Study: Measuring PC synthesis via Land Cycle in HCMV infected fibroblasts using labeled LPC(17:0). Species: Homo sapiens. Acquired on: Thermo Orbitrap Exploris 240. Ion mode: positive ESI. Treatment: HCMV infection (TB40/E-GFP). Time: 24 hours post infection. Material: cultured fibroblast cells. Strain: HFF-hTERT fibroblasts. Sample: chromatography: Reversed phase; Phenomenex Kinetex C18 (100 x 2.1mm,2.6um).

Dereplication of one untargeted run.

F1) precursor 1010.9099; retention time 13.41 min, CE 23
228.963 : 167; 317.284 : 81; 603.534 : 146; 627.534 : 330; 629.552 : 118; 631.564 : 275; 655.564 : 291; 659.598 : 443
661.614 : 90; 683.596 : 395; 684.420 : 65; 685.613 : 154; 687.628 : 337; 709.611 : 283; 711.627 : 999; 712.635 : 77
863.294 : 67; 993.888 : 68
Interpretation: [M+NH4]+ of TG 62:5, C65H116O6 (rule-based lipid annotation).
Annotated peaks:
- 317.284 C22H37O+
- 603.534 C39H71O4+
- 627.534 C41H71O4+
- 629.552 C41H73O4+
- 631.564 C41H75O4+
- 655.564 C43H75O4+
- 659.598 C43H79O4+
- 661.614 C43H81O4+
- 683.596 C45H79O4+
- 685.613 C45H81O4+
- 687.628 C45H83O4+
- 709.611 C47H81O4+
- 711.627 C47H83O4+

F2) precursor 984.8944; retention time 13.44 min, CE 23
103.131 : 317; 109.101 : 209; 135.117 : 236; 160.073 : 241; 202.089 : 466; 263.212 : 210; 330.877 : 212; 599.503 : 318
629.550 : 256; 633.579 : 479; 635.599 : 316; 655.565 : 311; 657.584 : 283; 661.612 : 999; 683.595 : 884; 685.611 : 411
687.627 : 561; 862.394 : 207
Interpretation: Ion formula C63H118NO6+; adduct and structure open. Class: Glycerolipids. Estimated probability 1.00.
Annotated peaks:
- 109.101 C8H13+
- 135.117 C10H15+
- 599.503 C39H67O4+
- 629.550 C41H73O4+
- 655.565 C43H75O4+
- 661.612 C43H81O4+
- 683.595 C45H79O4+
- 685.611 C45H81O4+
- 687.627 C45H83O4+

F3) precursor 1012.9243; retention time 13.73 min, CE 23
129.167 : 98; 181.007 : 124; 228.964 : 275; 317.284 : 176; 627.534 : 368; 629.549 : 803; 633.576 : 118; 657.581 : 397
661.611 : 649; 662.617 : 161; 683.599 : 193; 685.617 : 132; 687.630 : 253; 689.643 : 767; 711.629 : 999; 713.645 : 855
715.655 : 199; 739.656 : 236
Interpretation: Lipid: TG 62:4 (C65H118O6, [M+NH4]+). Only the total of carbons and double bonds is known.
Annotated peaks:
- 317.284 C22H37O+
- 627.534 C41H71O4+
- 629.549 C41H73O4+
- 657.581 C43H77O4+
- 661.611 C43H81O4+
- 687.630 C45H83O4+
- 689.643 C45H85O4+
- 711.629 C47H83O4+
- 713.645 C47H85O4+

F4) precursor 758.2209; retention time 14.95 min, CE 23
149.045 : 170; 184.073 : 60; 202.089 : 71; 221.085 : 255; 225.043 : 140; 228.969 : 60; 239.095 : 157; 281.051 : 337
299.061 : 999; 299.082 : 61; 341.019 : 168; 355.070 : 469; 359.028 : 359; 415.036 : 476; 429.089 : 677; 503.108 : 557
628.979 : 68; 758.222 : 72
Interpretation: No annotation.

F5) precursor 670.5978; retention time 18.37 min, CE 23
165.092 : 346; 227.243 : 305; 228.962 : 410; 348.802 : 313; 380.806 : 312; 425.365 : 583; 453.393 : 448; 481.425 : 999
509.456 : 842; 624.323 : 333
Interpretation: C40H80NO6+; most likely C40H76O6 as [M+NH4]+. No structure assigned. Class: Glycerolipids. Estimated probability 0.96.
Annotated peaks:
- 165.092 C10H13O2+
- 453.393 C28H53O4+
- 481.425 C30H57O4+
- 509.456 C32H61O4+
